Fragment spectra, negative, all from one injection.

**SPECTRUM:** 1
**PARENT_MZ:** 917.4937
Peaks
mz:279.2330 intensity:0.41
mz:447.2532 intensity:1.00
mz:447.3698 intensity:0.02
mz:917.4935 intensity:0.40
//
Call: Unassigned. Eluted at 489 s. Energy setting: 30.

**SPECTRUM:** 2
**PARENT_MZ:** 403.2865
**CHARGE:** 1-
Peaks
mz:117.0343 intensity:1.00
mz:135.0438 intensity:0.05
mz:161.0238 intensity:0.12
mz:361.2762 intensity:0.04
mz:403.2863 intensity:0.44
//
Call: Likely formula C25H40O4 ([M-H]-, ion C25H39O4-). Eluted at 490 s. Energy setting: 30.
Peak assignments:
117.0343: C8H5O-
161.0238: C9H5O3-
403.2863: C25H39O4- precursor
Ranked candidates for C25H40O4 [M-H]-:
bis(2-ethylhexyl) 2-phenylpropanedioate, CCCCC(CC)COC(=O)C(C(=O)OCC(CC)CCCC)c1ccccc1 0.12
hexadecyl 3-(3,5-dihydroxyphenyl)prop-2-enoate, CCCCCCCCCCCCCCCCOC(=O)C=Cc1cc(O)cc(O)c1 0.10
not listed 0.78

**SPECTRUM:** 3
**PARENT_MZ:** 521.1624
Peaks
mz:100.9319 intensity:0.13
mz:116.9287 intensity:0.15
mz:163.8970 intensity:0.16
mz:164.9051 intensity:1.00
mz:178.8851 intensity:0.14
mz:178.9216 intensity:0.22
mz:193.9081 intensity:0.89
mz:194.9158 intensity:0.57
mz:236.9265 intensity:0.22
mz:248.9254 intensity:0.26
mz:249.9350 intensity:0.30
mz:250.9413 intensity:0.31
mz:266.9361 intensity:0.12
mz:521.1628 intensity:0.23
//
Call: Not annotated. Eluted at 493 s. Energy setting: 30.

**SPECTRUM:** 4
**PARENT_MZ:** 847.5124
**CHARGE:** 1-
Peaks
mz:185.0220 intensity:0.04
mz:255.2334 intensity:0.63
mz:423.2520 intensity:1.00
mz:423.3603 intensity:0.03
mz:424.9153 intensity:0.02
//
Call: Composition C40H81O14P2-; not identified further. This ion alone may not settle the call. Eluted at 500 s. Energy setting: 30.
Peak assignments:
255.2334: C16H31O2-
423.2520: C20H40O7P-

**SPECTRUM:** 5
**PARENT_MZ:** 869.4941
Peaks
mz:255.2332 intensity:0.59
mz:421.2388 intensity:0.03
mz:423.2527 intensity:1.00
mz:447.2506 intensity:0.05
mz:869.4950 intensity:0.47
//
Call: Not annotated. Eluted at 503 s. Energy setting: 30.

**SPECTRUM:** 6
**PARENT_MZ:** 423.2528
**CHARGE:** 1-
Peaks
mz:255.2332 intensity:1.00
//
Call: Likely formula C20H41O7P ([M-H]-, ion C20H40O7P-). Eluted at 507 s. Energy setting: 30.
Peak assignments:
255.2332: C16H31O2-
Ranked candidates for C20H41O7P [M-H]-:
CCCCCCCCCCCCCCCC(=O)OCC(O)COP(=O)(O)OC 0.46
CCCCCCCCCCCCCCCC(=O)OC(CO)COP(=O)(O)OC (in silico) 0.04
not listed 0.50

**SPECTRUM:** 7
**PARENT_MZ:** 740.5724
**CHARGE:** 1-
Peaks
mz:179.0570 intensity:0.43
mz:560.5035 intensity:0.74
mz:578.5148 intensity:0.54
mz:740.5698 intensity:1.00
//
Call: Likely formula C42H79NO9 ([M-H]-, ion C42H78NO9-). Eluted at 507 s. Energy setting: 30.
Peak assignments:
560.5035: C36H66NO3-
578.5148: C36H68NO4-
740.5698: C42H78NO9- precursor

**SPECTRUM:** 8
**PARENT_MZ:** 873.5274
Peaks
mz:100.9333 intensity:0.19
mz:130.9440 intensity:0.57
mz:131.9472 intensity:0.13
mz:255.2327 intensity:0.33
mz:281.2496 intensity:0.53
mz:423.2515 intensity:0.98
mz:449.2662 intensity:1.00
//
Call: No confident match or formula. Eluted at 522 s. Energy setting: 30.

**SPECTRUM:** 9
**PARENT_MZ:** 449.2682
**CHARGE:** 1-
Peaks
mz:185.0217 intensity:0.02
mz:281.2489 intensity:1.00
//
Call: Likely formula C22H43O7P ([M-H]-, ion C22H42O7P-). Eluted at 522 s. Energy setting: 30.
Peak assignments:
281.2489: C18H33O2-
Ranked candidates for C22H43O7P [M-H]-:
CCCCCCCCC=CCCCCCCCC(=O)OCC(O)COP(=O)(O)OC 0.47
CCCCCCCCC=CCCCCCCCC(=O)OC(CO)COP(=O)(O)OC 0.17
(2-methoxy-3-phosphonooxypropyl) (Z)-octadec-9-enoate, CCCCCCCCC=CCCCCCCCC(=O)OCC(COP(=O)(O)O)OC 0.04
not listed 0.32

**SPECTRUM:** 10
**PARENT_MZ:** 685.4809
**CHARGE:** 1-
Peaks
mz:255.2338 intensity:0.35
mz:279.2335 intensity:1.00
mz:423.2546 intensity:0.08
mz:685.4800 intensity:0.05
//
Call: Likely formula C38H71O8P ([M-H]-, ion C38H70O8P-). Eluted at 525 s. Energy setting: 30.
Peak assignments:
279.2335: C18H31O2-
685.4800: C38H70O8P- precursor
Ranked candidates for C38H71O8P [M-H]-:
CCCCCC=CCC=CCCCCCCCC(=O)OCC(COP(=O)(O)OC)OC(=O)CCCCCCCCCCCCCCC (in silico) 0.13
CCCCCCC=CCCCCCCCC(=O)OCC(COP(=O)(O)OC)OC(=O)CCCCCCCC=CCCCCCCCC 0.11
CCCCCCCC=CCCCCCCCC(=O)OCC(COP(=O)(O)OC)OC(=O)CCCCCCCC=CCCCCCCC 0.04
not listed 0.72

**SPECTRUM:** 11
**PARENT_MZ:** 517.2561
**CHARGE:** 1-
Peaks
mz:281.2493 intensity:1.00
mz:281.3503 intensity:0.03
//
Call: Likely formula C22H43O7P ([M-H+HCOONa]-, ion C23H43NaO9P-). This ion alone may not settle the call. Eluted at 525 s. Energy setting: 30.
Peak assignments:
281.2493: C18H33O2-

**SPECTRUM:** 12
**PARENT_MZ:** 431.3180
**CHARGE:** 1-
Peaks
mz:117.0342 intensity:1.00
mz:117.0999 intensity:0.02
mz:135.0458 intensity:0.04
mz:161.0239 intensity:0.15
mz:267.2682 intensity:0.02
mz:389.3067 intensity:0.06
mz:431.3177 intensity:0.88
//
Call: Likely formula C27H44O4 ([M-H]-, ion C27H43O4-). Eluted at 548 s. Energy setting: 30.
Peak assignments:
117.0342: C8H5O-
161.0239: C9H5O3-
389.3067: C25H41O3- (C2H2O lost)
431.3177: C27H43O4- precursor

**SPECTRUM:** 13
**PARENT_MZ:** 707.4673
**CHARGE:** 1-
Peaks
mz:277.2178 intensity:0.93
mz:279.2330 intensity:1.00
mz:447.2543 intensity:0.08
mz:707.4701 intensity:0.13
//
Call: Likely formula C40H69O8P ([M-H]-, ion C40H68O8P-). Eluted at 576 s. Energy setting: 30.
Peak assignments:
277.2178: C18H29O2-
279.2330: C18H31O2-
707.4701: C40H68O8P- precursor
Ranked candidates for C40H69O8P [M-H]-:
CCCCCC=CCC=CCC=CCCCCC(=O)OCC(COP(=O)(O)OC)OC(=O)CCCCCCCC=CCC=CCCCCC (in silico) 0.16
not listed 0.84

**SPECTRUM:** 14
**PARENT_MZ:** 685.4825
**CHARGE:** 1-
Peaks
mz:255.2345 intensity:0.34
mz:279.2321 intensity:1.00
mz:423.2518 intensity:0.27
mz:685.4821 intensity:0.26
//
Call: [M-H]- of C38H71O8P: CCCCCC=CCC=CCCCCCCCC(=O)OC(COC(=O)CCCCCCCCCCCCCCC)COP(=O)(O)OC, or an isomer much like it. Eluted at 602 s. Energy setting: 30.
Peak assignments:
279.2321: C18H31O2-
423.2518: C20H40O7P-
685.4821: C38H70O8P- precursor
Ranked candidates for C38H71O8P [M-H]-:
CCCCCC=CCC=CCCCCCCCC(=O)OC(COC(=O)CCCCCCCCCCCCCCC)COP(=O)(O)OC 0.16
CCCCCCCC=CCCCCCCCC(=O)OCC(COP(=O)(O)OC)OC(=O)CCCCCCCC=CCCCCCCC 0.05
CCCCCCC=CCC=CCCCCCCCC(=O)OC(COC(=O)CCCCCCCCCCCCCC)COP(=O)(O)OC 0.04
CCCCCC=CCC=CCCCCCCCC(=O)OCC(COP(=O)(O)OC)OC(=O)CCCCCCCCCCCCCCC (in silico) 0.03
not listed 0.72

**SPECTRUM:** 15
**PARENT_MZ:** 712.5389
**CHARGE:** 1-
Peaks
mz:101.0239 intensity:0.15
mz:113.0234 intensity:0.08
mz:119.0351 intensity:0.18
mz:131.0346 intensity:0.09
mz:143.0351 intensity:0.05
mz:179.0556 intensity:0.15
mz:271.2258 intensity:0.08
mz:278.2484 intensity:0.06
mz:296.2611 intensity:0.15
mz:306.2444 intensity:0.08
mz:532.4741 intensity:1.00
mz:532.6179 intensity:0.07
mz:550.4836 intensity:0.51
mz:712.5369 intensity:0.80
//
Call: Composition C40H74NO9-; not identified further. Likely class: Sphingolipids. Eluted at 625 s. Energy setting: 30.
Peak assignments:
101.0239: C4H5O3-
113.0234: C5H5O3-
119.0351: C4H7O4-
131.0346: C5H7O4-
143.0351: C6H7O4-
179.0556: C6H11O6-
278.2484: C18H32NO-
306.2444: C19H32NO2-
532.4741: C34H62NO3-
550.4836: C34H64NO4-
712.5369: C40H74NO9- precursor

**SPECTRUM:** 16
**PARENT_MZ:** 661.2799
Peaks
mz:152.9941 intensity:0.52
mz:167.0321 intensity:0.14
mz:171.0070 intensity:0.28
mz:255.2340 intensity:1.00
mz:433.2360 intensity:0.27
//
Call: Unassigned. Eluted at 651 s. Energy setting: 30.

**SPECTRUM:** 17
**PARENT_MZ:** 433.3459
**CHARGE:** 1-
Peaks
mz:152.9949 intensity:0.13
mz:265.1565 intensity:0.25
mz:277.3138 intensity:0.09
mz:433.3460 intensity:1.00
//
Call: Composition C24H50O4P-; not identified further. Likely class: Organic phosphoric acids and derivatives. Eluted at 652 s. Energy setting: 30.
Peak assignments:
265.1565: C12H26O4P-
433.3460: C24H50O4P- precursor
Ranked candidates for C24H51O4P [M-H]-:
didodecyl hydrogen phosphate, CCCCCCCCCCCCOP(=O)(O)OCCCCCCCCCCCC 0.30
didodecan-3-yl hydrogen phosphate, CCCCCCCCCC(CC)OP(=O)(O)OC(CC)CCCCCCCCC 0.06
didodecan-2-yl hydrogen phosphate, CCCCCCCCCCC(C)OP(=O)(O)OC(C)CCCCCCCCCC 0.03
dodecan-2-yl dodecyl hydrogen phosphate, CCCCCCCCCCCCOP(=O)(O)OC(C)CCCCCCCCCC 0.03
not listed 0.58

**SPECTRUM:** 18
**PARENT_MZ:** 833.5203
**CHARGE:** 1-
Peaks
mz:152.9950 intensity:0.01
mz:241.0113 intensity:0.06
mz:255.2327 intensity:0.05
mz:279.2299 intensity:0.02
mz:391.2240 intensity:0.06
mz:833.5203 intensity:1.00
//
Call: Lipid PI 34:2 (C43H79O13P, [M-H]-); chains and positions are not fixed. Eluted at 653 s. Energy setting: 30.
Peak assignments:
152.9950: C3H6O5P-
241.0113: C6H10O8P-
255.2327: C16H31O2-
391.2240: C19H36O6P-
833.5203: C43H78O13P- precursor

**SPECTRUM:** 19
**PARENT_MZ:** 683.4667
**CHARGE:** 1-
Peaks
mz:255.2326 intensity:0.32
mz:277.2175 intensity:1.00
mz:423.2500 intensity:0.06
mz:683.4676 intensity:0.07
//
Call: Likely formula C38H69O8P ([M-H]-, ion C38H68O8P-). Eluted at 663 s. Energy setting: 30.
Peak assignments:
255.2326: C16H31O2-
277.2175: C18H29O2-
423.2500: C20H40O7P-
683.4676: C38H68O8P- precursor
Ranked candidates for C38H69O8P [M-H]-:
CCCCCC=CCC=CCC=CCCCCC(=O)OC(COC(=O)CCCCCCCCCCCCCCC)COP(=O)(O)OC (in silico) 0.10
CCC=CCC=CCC=CCCCCCCCC(=O)OCC(COP(=O)(O)OC)OC(=O)CCCCCCCCCCCCCCC (in silico) 0.07
not listed 0.83

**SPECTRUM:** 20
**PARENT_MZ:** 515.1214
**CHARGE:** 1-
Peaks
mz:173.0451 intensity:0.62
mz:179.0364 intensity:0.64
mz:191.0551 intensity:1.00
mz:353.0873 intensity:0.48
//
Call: [M-H]- of C25H24O12: Isochlorogenic acid A, O=C(C=Cc1ccc(O)c(O)c1)OC1CC(O)(C(=O)O)CC(OC(=O)C=Cc2ccc(O)c(O)c2)C1O, or an isomer much like it. Eluted at 667 s. Energy setting: 30.
Peak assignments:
173.0451: C7H9O5-
191.0551: C7H11O6-
353.0873: C16H17O9-
Ranked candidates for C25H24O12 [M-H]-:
3,4-di-O-caffeoylquinic acid, O=C(C=Cc1ccc(O)c(O)c1)OC1CC(O)(C(=O)O)CC(O)C1OC(=O)C=Cc1ccc(O)c(O)c1 0.30
Isochlorogenic acid A, O=C(C=Cc1ccc(O)c(O)c1)OC1CC(O)(C(=O)O)CC(OC(=O)C=Cc2ccc(O)c(O)c2)C1O 0.05
not listed 0.65

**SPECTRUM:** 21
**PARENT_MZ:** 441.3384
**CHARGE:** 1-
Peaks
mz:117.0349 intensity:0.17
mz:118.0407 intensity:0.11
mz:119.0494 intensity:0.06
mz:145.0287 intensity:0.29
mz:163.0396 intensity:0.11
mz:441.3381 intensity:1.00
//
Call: Likely formula C29H46O3 ([M-H]-, ion C29H45O3-). Eluted at 671 s. Energy setting: 30.
Peak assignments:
117.0349: C8H5O-
119.0494: C8H7O-
145.0287: C9H5O2-
163.0396: C9H7O3-
441.3381: C29H45O3- precursor
Ranked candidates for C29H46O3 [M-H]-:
CCCCCCCCC=CCCCCCCCCCCOC(=O)C=Cc1ccc(O)cc1 (in silico) 0.12
not listed 0.88

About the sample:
Sample origin: Ipomoea batatas
MS platform: Shimadzu LCMS-9030
Preparation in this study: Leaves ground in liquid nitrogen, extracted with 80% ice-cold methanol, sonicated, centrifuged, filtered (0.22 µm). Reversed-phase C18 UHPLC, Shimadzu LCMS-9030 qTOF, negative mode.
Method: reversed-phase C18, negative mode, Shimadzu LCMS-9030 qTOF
Strain: Bellevue
Extract: 80% methanol
Material: leaves
Sample metadata: sample source: leaves Biological Replication
Project: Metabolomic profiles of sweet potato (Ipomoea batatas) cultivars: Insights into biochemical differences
